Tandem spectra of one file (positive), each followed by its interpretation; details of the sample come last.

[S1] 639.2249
[61.0742(28) | 74.9232(27) | 132.8263(29) | 178.8228(34) | 205.0465(56) (C9H10NaO4+) | 250.0801(65) | 334.0736(120) | 334.1383(35) (C16H23NaO6+•) | 381.1147(69) (C16H22NaO9+) | 395.1298(69) (C17H24NaO9+) | 410.9022(31) | 421.7955(64) | 477.1721(264) (C22H30NaO10+) | 639.2246(999) (C28H40NaO15+ precursor)]
Interpretation: Likely formula C28H40O15 ([M+Na]+, ion C28H40NaO15+). It comes off at 218 s.
Structure candidates for C28H40O15 [M+Na]+, most likely first: 15% COc1cc(CC(O)CO)cc(OC)c1OC(CO)C(O)c1cc(OC)c(OC2OC(CO)C(O)C(O)C2O)c(OC)c1 (in silico); 85% something else

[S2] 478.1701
[122.0600(75) (C7H8NO+) | 137.0595(308) (C8H9O2+) | 154.0860(336) (C8H12NO2+) | 163.0387(999) (C9H7O3+) | 307.0807(108) (C15H15O7+) | 316.1404(32) | 325.0909(44) (C15H17O8+) | 478.1707(40) (C23H28NO10+ precursor)]
Interpretation: Likely formula C23H27NO10 ([M+H]+, ion C23H28NO10+). Likely class: Organooxygen compounds. It comes off at 222 s.
Structure candidates for C23H27NO10 [M+H]+, most likely first: 13% NCCc1ccc(OC2OC(COC(=O)C=Cc3ccc(O)c(O)c3)C(O)C(O)C2O)c(O)c1 (in silico); 6% NCCc1ccc(O)c(OC2OC(COC(=O)C=Cc3ccc(O)c(O)c3)C(O)C(O)C2O)c1 (in silico); 81% something else

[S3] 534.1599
[59.9452(37) | 59.9981(41) | 160.9075(44) | 163.0387(999) (C9H7O3+) | 164.0704(121) (C9H10NO2+) | 177.0539(49) (C10H9O3+) | 210.0757(791) (C10H12NO4+) | 278.7119(47) | 307.0811(72) (C15H15O7+) | 434.5010(48)]
Interpretation: Likely formula C25H27NO12 ([M+H]+, ion C25H28NO12+). Likely class: Organooxygen compounds. It comes off at 223 s.

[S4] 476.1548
[137.0595(999) (C8H9O2+) | 154.0860(410) (C8H12NO2+) | 163.0386(326) (C9H7O3+) | 178.0495(33) | 179.0334(52) (C9H7O4+) | 277.0702(43) (C14H13O6+) | 334.1090(51) (C20H16NO4+) | 334.1472(33) | 476.1540(414) (C23H26NO10+ precursor)]
Interpretation: Formula only (level 4): ion C23H26NO10+; adduct uncertain. It comes off at 223 s.

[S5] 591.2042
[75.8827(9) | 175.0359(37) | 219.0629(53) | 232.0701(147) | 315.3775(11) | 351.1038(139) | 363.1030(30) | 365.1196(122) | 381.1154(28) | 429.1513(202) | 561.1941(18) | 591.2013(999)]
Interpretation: Unknown. It comes off at 234 s.

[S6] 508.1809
[124.0756(45) (C7H10NO+) | 134.0593(41) (C8H8NO+) | 152.0704(460) (C8H10NO2+) | 170.0810(603) (C8H12NO3+) | 177.0544(999) (C10H9O3+) | 310.1078(43) (C18H16NO4+) | 321.0966(75) (C16H17O7+) | 332.1342(31) | 490.1667(244) | 508.1802(337) (C24H30NO11+ precursor)]
Interpretation: Likely formula C24H29NO11 ([M+H]+, ion C24H30NO11+). It comes off at 239 s.
Structure candidates for C24H29NO11 [M+H]+, most likely first: 17% COc1cc(C=CC(=O)OCC2OC(OCc3cnc(C)c(O)c3CO)C(O)C(O)C2O)ccc1O (in silico); 83% something else

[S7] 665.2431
[85.0289(145) (C4H5O2+) | 97.0287(41) (C5H5O2+) | 127.0388(48) (C6H7O3+) | 131.0489(37) | 137.0595(999) (C8H9O2+) | 145.0488(38) | 161.0596(239) (C10H9O2+) | 163.0751(266) (C10H11O2+) | 175.0752(947) (C11H11O2+) | 187.0757(94) (C12H11O2+) | 199.0758(62) (C13H11O2+) | 251.1066(76) (C17H15O2+) | 259.0748(52) (C18H11O2+) | 279.1010(180) (C18H15O3+) | 291.1016(310) (C19H15O3+) | 311.1270(671) (C19H19O4+) | 323.1271(559) (C20H19O4+) | 323.1656(31) | 325.1432(80) (C20H21O4+) | 341.1380(33)]
Interpretation: Ion formula C32H41O15+; adduct and structure open. Likely class: 2-arylbenzofuran flavonoids. It comes off at 241 s.

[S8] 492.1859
[122.0600(61) (C7H8NO+) | 137.0595(208) (C8H9O2+) | 154.0860(201) (C8H12NO2+) | 177.0544(999) (C10H9O3+) | 321.0965(74) (C16H17O7+) | 339.1071(33)]
Interpretation: Likely formula C24H29NO10 ([M+H]+, ion C24H30NO10+). It comes off at 246 s.

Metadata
Organism: Actaea racemosa
MS platform: Orbitrap Fusion
Sample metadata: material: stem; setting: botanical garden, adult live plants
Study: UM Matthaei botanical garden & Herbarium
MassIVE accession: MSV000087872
